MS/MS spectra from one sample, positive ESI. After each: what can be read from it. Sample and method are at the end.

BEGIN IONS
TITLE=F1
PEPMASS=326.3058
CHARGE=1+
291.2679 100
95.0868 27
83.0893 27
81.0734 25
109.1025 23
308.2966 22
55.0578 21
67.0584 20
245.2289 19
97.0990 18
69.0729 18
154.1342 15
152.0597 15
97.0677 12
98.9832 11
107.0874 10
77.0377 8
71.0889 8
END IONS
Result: The ion is C20H40NO2+. Eluted at 447 s.
Peak assignments: 308.2966 C20H38NO+ (H2O lost) | 291.2679 C20H35O+ (H2O + NH3 lost) | 245.2289 C18H29+ (C2H11NO2 lost) | 109.1025 C8H13+ | 107.0874 C8H11+ | 95.0868 C7H11+ | 77.0377 C6H5+

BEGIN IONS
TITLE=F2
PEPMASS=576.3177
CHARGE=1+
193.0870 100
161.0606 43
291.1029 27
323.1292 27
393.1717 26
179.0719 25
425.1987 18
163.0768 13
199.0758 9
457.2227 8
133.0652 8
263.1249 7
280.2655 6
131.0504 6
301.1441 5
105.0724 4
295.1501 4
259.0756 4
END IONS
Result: Likely formula C31H42O9 ([M+NH4]+, ion C31H46NO9+). Eluted at 426 s.
Ranked candidates for C31H42O9 [M+NH4]+: COc1cc(C(OC)C(COC(=O)CC(C)C)Oc2ccc(C=CCOC(=O)CC(C)C)cc2OC)ccc1O 13% | not listed 87%
Peak assignments: 457.2227 C26H33O7+ | 301.1441 C18H21O4+ | 291.1029 C19H15O3+ | 280.2655 C18H34NO+ | 199.0758 C13H11O2+ | 193.0870 C11H13O3+ | 179.0719 C10H11O3+ | 163.0768 C10H11O2+ | 161.0606 C10H9O2+ | 133.0652 C9H9O+ | 131.0504 C9H7O+

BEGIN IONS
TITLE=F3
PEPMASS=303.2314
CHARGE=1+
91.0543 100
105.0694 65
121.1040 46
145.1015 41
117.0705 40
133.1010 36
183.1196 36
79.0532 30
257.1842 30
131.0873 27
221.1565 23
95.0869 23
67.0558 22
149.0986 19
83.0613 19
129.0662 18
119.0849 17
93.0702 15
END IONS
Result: The ion is C20H31O2+. Eluted at 438 s.
Peak assignments: 145.1015 C11H13+ | 133.1010 C10H13+ | 131.0873 C10H11+ | 119.0849 C9H11+ | 117.0705 C9H9+ | 105.0694 C8H9+ | 95.0869 C7H11+ | 93.0702 C7H9+ | 91.0543 C7H7+ | 79.0532 C6H7+ | 67.0558 C5H7+

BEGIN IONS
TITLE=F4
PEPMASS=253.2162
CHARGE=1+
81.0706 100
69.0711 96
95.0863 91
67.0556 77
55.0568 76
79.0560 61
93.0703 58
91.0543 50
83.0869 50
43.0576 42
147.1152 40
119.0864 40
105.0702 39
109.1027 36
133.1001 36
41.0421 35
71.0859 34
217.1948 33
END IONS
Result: The ion is C16H29O2+. Eluted at 435 s.
Peak assignments: 217.1948 C16H25+ (2 H2O lost) | 133.1001 C10H13+ | 119.0864 C9H11+ | 109.1027 C8H13+ | 105.0702 C8H9+ | 95.0863 C7H11+ | 93.0703 C7H9+ | 91.0543 C7H7+ | 83.0869 C6H11+ | 81.0706 C6H9+ | 79.0560 C6H7+ | 71.0859 C5H11+ | 69.0711 C5H9+ | 67.0556 C5H7+

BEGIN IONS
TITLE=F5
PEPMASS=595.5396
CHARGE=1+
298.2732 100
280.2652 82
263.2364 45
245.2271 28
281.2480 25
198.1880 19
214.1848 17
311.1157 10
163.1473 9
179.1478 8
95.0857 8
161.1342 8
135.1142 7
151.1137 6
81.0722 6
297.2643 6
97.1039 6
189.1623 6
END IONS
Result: The ion is C36H71N2O4+. Eluted at 443 s.
Peak assignments: 298.2732 C18H36NO2+ | 281.2480 C18H33O2+ | 280.2652 C18H34NO+ | 263.2364 C18H31O+ | 245.2271 C18H29+ | 163.1473 C12H19+ | 161.1342 C12H17+ | 151.1137 C10H15O+ | 135.1142 C5H15N2O2+ | 95.0857 C7H11+

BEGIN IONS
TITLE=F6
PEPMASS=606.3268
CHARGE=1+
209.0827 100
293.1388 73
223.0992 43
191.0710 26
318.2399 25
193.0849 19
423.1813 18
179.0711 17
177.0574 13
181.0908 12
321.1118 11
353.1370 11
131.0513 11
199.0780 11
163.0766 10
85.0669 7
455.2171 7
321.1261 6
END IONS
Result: The ion is C32H48NO10+. Eluted at 419 s.
Peak assignments: 321.1261 C24H17O+ | 321.1118 C20H17O4+ | 293.1388 C16H21O5+ | 209.0827 C11H13O4+ | 193.0849 C11H13O3+ | 191.0710 C11H11O3+ | 179.0711 C10H11O3+ | 163.0766 C10H11O2+

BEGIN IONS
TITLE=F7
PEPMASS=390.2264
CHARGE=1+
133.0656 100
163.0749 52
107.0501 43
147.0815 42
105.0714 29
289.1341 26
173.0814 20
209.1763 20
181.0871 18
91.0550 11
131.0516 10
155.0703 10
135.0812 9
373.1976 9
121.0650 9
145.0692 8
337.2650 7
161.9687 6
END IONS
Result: The ion is C22H32NO5+. Eluted at 435 s.
Peak assignments: 181.0871 C10H13O3+ | 173.0814 C8H13O4+ | 163.0749 C10H11O2+ | 155.0703 C8H11O3+ | 147.0815 C10H11O+ | 135.0812 C9H11O+ | 133.0656 C9H9O+ | 121.0650 C8H9O+ | 107.0501 C7H7O+ | 105.0714 C8H9+ | 91.0550 C7H7+

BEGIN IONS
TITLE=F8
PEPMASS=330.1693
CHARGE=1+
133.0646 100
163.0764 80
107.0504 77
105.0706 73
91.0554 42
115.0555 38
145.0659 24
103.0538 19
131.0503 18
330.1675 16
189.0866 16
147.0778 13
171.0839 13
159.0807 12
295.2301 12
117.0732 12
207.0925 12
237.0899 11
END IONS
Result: Level 3: C19H20O4 | [M+NH4]+ | 2,2`-{Methylenebis[(4,1-phenylene)oxymethylene]}bis(oxirane) or isomer | C(c1ccc(OCC2CO2)cc1)c1ccc(OCC2CO2)cc1. Eluted at 433 s.
Peak assignments: 330.1675 C19H24NO4+ (precursor) | 237.0899 C16H13O2+ (C3H11NO2 lost) | 163.0764 C10H11O2+ | 159.0807 C11H11O+ | 145.0659 C10H9O+ | 133.0646 C9H9O+ | 115.0555 C9H7+ | 107.0504 C7H7O+ | 103.0538 C8H7+ | 91.0554 C7H7+

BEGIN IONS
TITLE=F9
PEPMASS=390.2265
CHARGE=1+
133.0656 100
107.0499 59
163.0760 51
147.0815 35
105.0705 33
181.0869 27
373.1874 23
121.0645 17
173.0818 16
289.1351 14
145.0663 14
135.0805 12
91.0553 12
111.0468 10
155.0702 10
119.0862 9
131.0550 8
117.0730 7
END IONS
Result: The ion is C22H32NO5+. Eluted at 432 s.
Peak assignments: 181.0869 C10H13O3+ | 173.0818 C8H13O4+ | 163.0760 C10H11O2+ | 155.0702 C8H11O3+ | 147.0815 C10H11O+ | 145.0663 C10H9O+ | 135.0805 C9H11O+ | 133.0656 C9H9O+ | 121.0645 C8H9O+ | 119.0862 C9H11+ | 107.0499 C7H7O+ | 105.0705 C8H9+ | 91.0553 C7H7+

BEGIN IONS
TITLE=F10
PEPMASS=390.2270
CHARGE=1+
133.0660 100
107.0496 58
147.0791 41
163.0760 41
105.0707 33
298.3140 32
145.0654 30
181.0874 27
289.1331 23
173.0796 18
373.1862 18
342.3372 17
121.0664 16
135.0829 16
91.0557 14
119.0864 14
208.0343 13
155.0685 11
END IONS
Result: The ion is C22H32NO5+. Eluted at 441 s.
Peak assignments: 181.0874 C10H13O3+ | 163.0760 C10H11O2+ | 145.0654 C10H9O+ | 133.0660 C9H9O+ | 121.0664 C8H9O+ | 119.0864 C9H11+ | 107.0496 C7H7O+ | 105.0707 C8H9+ | 91.0557 C7H7+

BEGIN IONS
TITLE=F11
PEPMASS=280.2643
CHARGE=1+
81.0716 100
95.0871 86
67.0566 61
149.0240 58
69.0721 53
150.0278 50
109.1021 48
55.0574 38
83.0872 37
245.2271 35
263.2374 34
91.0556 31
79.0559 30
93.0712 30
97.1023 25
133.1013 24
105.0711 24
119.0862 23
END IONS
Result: The ion is C18H34NO+. Eluted at 419 s.
Peak assignments: 263.2374 C18H31O+ (NH3 lost) | 245.2271 C18H29+ (H2O + NH3 lost) | 133.1013 C10H13+ | 119.0862 C9H11+ | 109.1021 C8H13+ | 105.0711 C8H9+ | 97.1023 C7H13+ | 95.0871 C7H11+ | 93.0712 C7H9+ | 91.0556 C7H7+ | 83.0872 C6H11+ | 81.0716 C6H9+ | 79.0559 C6H7+

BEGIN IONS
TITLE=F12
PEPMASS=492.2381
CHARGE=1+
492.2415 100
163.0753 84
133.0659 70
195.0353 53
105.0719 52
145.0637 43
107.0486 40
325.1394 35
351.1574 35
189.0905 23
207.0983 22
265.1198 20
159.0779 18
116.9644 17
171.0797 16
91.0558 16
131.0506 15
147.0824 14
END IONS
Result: Likely formula C29H30O6 ([M+NH4]+, ion C29H34NO6+). Eluted at 440 s.
Peak assignments: 492.2415 C29H34NO6+ (precursor) | 351.1574 C22H23O4+ | 189.0905 C12H13O2+ | 171.0797 C12H11O+ | 163.0753 C10H11O2+ | 147.0824 C10H11O+ | 133.0659 C9H9O+ | 131.0506 C9H7O+ | 107.0486 C7H7O+ | 91.0558 C7H7+

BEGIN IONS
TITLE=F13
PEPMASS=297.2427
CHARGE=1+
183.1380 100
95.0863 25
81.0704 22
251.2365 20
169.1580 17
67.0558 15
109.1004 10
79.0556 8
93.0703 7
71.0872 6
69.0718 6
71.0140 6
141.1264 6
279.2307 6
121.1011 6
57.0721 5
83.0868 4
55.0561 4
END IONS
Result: The ion is C18H33O3+. Eluted at 461 s.
Peak assignments: 279.2307 C18H31O2+ (H2O lost) | 251.2365 C17H31O+ (CH2O2 lost) | 183.1380 C11H19O2+ | 169.1580 C11H21O+ | 141.1264 C9H17O+ | 121.1011 C9H13+ | 109.1004 C8H13+ | 95.0863 C7H11+ | 93.0703 C7H9+ | 83.0868 C6H11+ | 81.0704 C6H9+ | 79.0556 C6H7+ | 71.0872 C5H11+ | 71.0140 C3H3O2+ | 67.0558 C5H7+

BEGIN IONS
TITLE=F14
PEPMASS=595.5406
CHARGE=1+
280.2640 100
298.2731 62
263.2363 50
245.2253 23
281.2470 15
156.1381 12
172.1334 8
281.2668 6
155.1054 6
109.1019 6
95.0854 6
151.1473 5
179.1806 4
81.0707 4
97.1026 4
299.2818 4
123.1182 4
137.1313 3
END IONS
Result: The ion is C36H71N2O4+. Eluted at 457 s.
Peak assignments: 298.2731 C18H36NO2+ | 281.2470 C18H33O2+ | 280.2640 C18H34NO+ | 179.1806 C13H23+ | 172.1334 C9H18NO2+ | 156.1381 C9H18NO+ | 151.1473 C11H19+ | 109.1019 C8H13+ | 95.0854 C7H11+

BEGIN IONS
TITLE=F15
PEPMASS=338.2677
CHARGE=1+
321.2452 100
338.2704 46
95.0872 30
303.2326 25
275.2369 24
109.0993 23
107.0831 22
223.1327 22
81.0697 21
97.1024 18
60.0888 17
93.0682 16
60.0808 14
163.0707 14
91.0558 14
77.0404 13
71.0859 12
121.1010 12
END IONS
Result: The ion is C20H36NO3+. Eluted at 420 s.
Peak assignments: 338.2704 C20H36NO3+ (precursor) | 321.2452 C20H33O3+ (NH3 lost) | 303.2326 C20H31O2+ (H2O + NH3 lost) | 275.2369 C19H31O+ (CH5NO2 lost) | 223.1327 C13H19O3+ | 121.1010 C9H13+ | 97.1024 C7H13+ | 95.0872 C7H11+ | 91.0558 C7H7+ | 81.0697 C6H9+ | 77.0404 C6H5+ | 71.0859 C5H11+

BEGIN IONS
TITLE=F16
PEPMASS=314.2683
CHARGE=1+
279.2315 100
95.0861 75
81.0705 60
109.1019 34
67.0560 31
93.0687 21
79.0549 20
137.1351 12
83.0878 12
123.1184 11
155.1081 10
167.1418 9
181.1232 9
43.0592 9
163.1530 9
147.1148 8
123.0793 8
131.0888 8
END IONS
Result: The ion is C18H36NO3+. Eluted at 452 s.
Peak assignments: 279.2315 C18H31O2+ (H2O + NH3 lost) | 155.1081 C9H15O2+ | 123.1184 C9H15+ | 123.0793 C8H11O+ | 109.1019 C8H13+ | 95.0861 C7H11+ | 93.0687 C7H9+ | 81.0705 C6H9+ | 79.0549 C6H7+ | 67.0560 C5H7+

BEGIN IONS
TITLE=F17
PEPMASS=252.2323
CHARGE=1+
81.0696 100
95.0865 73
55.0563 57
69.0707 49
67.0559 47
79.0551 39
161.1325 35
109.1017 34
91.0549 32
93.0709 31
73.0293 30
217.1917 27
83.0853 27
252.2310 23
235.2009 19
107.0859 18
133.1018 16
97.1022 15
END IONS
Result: The ion is C16H30NO+. Class: Fatty Acyls. Eluted at 457 s.
Peak assignments: 252.2310 C16H30NO+ (precursor) | 133.1018 C10H13+ | 109.1017 C8H13+ | 107.0859 C8H11+ | 97.1022 C7H13+ | 95.0865 C7H11+ | 93.0709 C7H9+ | 91.0549 C7H7+ | 83.0853 C6H11+ | 81.0696 C6H9+ | 79.0551 C6H7+ | 69.0707 C5H9+ | 67.0559 C5H7+

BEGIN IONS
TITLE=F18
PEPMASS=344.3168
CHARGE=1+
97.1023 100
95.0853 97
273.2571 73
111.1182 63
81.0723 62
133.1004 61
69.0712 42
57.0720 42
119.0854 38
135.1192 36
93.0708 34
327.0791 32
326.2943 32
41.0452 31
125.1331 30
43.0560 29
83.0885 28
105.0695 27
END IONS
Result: The ion is C20H42NO3+. Eluted at 425 s.
Ranked candidates for C20H38O3 [M+NH4]+: 15-oxoicosanoic acid, CCCCCC(=O)CCCCCCCCCCCCCC(=O)O 6% | 14-oxoicosanoic acid, CCCCCCC(=O)CCCCCCCCCCCCC(=O)O 5% | not listed 89%
Peak assignments: 273.2571 C20H33+ (H9NO3 lost) | 133.1004 C10H13+ | 125.1331 C9H17+ | 119.0854 C9H11+ | 111.1182 C8H15+ | 105.0695 C8H9+ | 97.1023 C7H13+ | 95.0853 C7H11+ | 93.0708 C7H9+ | 69.0712 C5H9+

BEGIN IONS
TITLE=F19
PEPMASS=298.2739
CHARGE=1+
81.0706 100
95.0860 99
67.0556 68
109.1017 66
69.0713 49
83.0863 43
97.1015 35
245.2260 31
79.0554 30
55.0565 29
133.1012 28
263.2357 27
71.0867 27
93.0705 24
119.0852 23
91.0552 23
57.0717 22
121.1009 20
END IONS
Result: The ion is C18H36NO2+. Eluted at 452 s.
Peak assignments: 263.2357 C18H31O+ (H2O + NH3 lost) | 245.2260 C18H29+ (2 H2O + NH3 lost) | 133.1012 C10H13+ | 121.1009 C9H13+ | 119.0852 C9H11+ | 109.1017 C8H13+ | 97.1015 C7H13+ | 95.0860 C7H11+ | 93.0705 C7H9+ | 91.0552 C7H7+ | 83.0863 C6H11+ | 81.0706 C6H9+ | 79.0554 C6H7+ | 71.0867 C5H11+ | 69.0713 C5H9+ | 67.0556 C5H7+

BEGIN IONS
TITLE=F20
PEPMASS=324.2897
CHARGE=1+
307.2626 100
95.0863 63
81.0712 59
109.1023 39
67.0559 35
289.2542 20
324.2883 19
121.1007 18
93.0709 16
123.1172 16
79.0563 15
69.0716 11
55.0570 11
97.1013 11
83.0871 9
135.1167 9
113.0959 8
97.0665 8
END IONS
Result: The ion is C20H38NO2+. Eluted at 452 s.
Peak assignments: 324.2883 C20H38NO2+ (precursor) | 307.2626 C20H35O2+ (NH3 lost) | 289.2542 C20H33O+ (H2O + NH3 lost) | 135.1167 C10H15+ | 123.1172 C9H15+ | 121.1007 C9H13+ | 113.0959 C7H13O+ | 109.1023 C8H13+ | 97.1013 C7H13+ | 97.0665 C6H9O+ | 95.0863 C7H11+ | 93.0709 C7H9+ | 83.0871 C6H11+ | 81.0712 C6H9+ | 69.0716 C5H9+ | 67.0559 C5H7+

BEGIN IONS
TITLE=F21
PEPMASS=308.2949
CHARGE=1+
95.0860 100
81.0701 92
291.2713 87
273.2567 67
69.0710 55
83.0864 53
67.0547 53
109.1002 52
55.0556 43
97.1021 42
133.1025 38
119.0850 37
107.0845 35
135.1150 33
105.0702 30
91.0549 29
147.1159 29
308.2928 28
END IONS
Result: The ion is C20H38NO+. Eluted at 447 s.
Peak assignments: 308.2928 C20H38NO+ (precursor) | 291.2713 C20H35O+ (NH3 lost) | 273.2567 C20H33+ (H2O + NH3 lost) | 147.1159 C11H15+ | 133.1025 C10H13+ | 119.0850 C9H11+ | 109.1002 C8H13+ | 107.0845 C8H11+ | 105.0702 C8H9+ | 97.1021 C7H13+ | 95.0860 C7H11+ | 91.0549 C7H7+ | 83.0864 C6H11+ | 81.0701 C6H9+ | 69.0710 C5H9+ | 67.0547 C5H7+ | 55.0556 C4H7+

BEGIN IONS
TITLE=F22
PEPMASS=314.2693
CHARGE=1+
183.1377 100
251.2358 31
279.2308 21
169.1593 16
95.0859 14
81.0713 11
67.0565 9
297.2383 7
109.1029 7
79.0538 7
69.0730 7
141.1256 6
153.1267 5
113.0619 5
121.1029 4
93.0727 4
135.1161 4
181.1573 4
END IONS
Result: The ion is C18H36NO3+. Eluted at 461 s.
Peak assignments: 279.2308 C18H31O2+ (H2O + NH3 lost) | 251.2358 C17H31O+ (CH5NO2 lost) | 183.1377 C11H19O2+ | 169.1593 C11H21O+ | 153.1267 C10H17O+ | 135.1161 C10H15+ | 121.1029 C9H13+ | 109.1029 C8H13+ | 95.0859 C7H11+ | 81.0713 C6H9+ | 79.0538 C6H7+

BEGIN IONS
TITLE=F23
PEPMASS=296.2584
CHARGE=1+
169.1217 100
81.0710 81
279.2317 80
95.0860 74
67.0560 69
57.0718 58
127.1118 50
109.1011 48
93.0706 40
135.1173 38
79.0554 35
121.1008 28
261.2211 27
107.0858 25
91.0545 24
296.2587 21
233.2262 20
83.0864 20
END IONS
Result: The ion is C18H34NO2+. Eluted at 436 s.
Peak assignments: 296.2587 C18H34NO2+ (precursor) | 279.2317 C18H31O2+ (NH3 lost) | 261.2211 C18H29O+ (H2O + NH3 lost) | 233.2262 C17H29+ (CH5NO2 lost) | 169.1217 C10H17O2+ | 135.1173 C10H15+ | 127.1118 C8H15O+ | 121.1008 C9H13+ | 109.1011 C8H13+ | 107.0858 C8H11+ | 95.0860 C7H11+ | 93.0706 C7H9+ | 91.0545 C7H7+ | 83.0864 C6H11+ | 81.0710 C6H9+ | 79.0554 C6H7+ | 67.0560 C5H7+

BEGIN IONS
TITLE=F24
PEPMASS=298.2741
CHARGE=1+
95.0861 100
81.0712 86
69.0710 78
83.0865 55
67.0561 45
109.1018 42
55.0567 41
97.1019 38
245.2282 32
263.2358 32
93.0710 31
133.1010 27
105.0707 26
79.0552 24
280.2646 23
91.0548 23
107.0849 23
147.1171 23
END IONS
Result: The ion is C18H36NO2+. Eluted at 443 s.
Peak assignments: 280.2646 C18H34NO+ (H2O lost) | 263.2358 C18H31O+ (H2O + NH3 lost) | 245.2282 C18H29+ (2 H2O + NH3 lost) | 147.1171 C11H15+ | 133.1010 C10H13+ | 109.1018 C8H13+ | 107.0849 C8H11+ | 105.0707 C8H9+ | 97.1019 C7H13+ | 95.0861 C7H11+ | 93.0710 C7H9+ | 91.0548 C7H7+ | 83.0865 C6H11+ | 81.0712 C6H9+ | 79.0552 C6H7+ | 69.0710 C5H9+

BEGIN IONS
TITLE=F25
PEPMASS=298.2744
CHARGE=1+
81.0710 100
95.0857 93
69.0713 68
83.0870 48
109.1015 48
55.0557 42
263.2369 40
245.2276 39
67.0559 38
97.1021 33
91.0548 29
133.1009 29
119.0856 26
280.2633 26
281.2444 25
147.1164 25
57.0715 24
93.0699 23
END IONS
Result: The ion is C18H36NO2+. Eluted at 447 s.
Peak assignments: 280.2633 C18H34NO+ (H2O lost) | 263.2369 C18H31O+ (H2O + NH3 lost) | 245.2276 C18H29+ (2 H2O + NH3 lost) | 147.1164 C11H15+ | 133.1009 C10H13+ | 119.0856 C9H11+ | 109.1015 C8H13+ | 97.1021 C7H13+ | 95.0857 C7H11+ | 93.0699 C7H9+ | 91.0548 C7H7+ | 83.0870 C6H11+ | 81.0710 C6H9+ | 69.0713 C5H9+ | 67.0559 C5H7+ | 57.0715 C4H9+ | 55.0557 C4H7+

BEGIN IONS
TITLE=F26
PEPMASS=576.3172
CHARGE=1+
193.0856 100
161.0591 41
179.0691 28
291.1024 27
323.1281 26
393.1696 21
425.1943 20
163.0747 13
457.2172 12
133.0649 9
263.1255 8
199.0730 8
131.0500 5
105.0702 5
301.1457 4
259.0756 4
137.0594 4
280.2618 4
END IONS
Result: Likely formula C31H42O9 ([M+NH4]+, ion C31H46NO9+). Eluted at 425 s.
Ranked candidates for C31H42O9 [M+NH4]+: COc1cc(C(OC)C(COC(=O)CC(C)C)Oc2ccc(C=CCOC(=O)CC(C)C)cc2OC)ccc1O 13% | not listed 87%
Peak assignments: 301.1457 C18H21O4+ | 291.1024 C19H15O3+ | 259.0756 C18H11O2+ | 193.0856 C11H13O3+ | 179.0691 C10H11O3+ | 163.0747 C10H11O2+ | 161.0591 C10H9O2+ | 133.0649 C9H9O+ | 131.0500 C9H7O+ | 105.0702 C8H9+

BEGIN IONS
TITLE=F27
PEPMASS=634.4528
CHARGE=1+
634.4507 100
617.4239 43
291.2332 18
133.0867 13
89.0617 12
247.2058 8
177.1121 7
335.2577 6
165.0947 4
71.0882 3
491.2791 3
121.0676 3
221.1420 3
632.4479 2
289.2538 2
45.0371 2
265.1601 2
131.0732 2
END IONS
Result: Tentative: Nonoxynol-9 (C33H60O10, [M+NH4]+), CCCCCCCCCc1ccc(OCCOCCOCCOCCOCCOCCOCCOCCOCCO)cc1, or a close isomer. Eluted at 454 s.
Peak assignments: 617.4239 C33H61O10+ (NH3 lost) | 335.2577 C21H35O3+ | 291.2332 C19H31O2+ | 247.2058 C17H27O+ | 177.1121 C8H17O4+ | 133.0867 C6H13O3+

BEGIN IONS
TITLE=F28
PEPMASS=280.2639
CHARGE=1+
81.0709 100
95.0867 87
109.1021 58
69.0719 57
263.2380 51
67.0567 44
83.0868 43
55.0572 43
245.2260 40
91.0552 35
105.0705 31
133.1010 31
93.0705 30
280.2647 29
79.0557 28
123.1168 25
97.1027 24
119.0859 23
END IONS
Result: The ion is C18H34NO+. Eluted at 457 s.
Peak assignments: 280.2647 C18H34NO+ (precursor) | 263.2380 C18H31O+ (NH3 lost) | 245.2260 C18H29+ (H2O + NH3 lost) | 133.1010 C10H13+ | 123.1168 C9H15+ | 119.0859 C9H11+ | 109.1021 C8H13+ | 105.0705 C8H9+ | 97.1027 C7H13+ | 95.0867 C7H11+ | 93.0705 C7H9+ | 91.0552 C7H7+ | 83.0868 C6H11+ | 81.0709 C6H9+ | 79.0557 C6H7+

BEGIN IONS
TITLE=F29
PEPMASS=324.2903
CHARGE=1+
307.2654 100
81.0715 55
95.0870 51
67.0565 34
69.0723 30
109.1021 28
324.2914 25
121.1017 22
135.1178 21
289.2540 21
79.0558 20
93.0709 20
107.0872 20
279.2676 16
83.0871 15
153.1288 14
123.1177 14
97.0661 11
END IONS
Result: The ion is C20H38NO2+. Eluted at 463 s.
Peak assignments: 324.2914 C20H38NO2+ (precursor) | 307.2654 C20H35O2+ (NH3 lost) | 289.2540 C20H33O+ (H2O + NH3 lost) | 279.2676 C19H35O+ (CH3NO lost) | 153.1288 C10H17O+ | 135.1178 C10H15+ | 123.1177 C9H15+ | 121.1017 C9H13+ | 109.1021 C8H13+ | 107.0872 C8H11+ | 97.0661 C6H9O+ | 95.0870 C7H11+ | 93.0709 C7H9+ | 83.0871 C6H11+ | 81.0715 C6H9+ | 79.0558 C6H7+

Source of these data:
Source given for the study: unidentified soil organisms
MS platform: TripleTOF 5600
Sample: material: soil; method: positive mode, TripleTOF 5600
Study: Nitrogen deposition soil samples
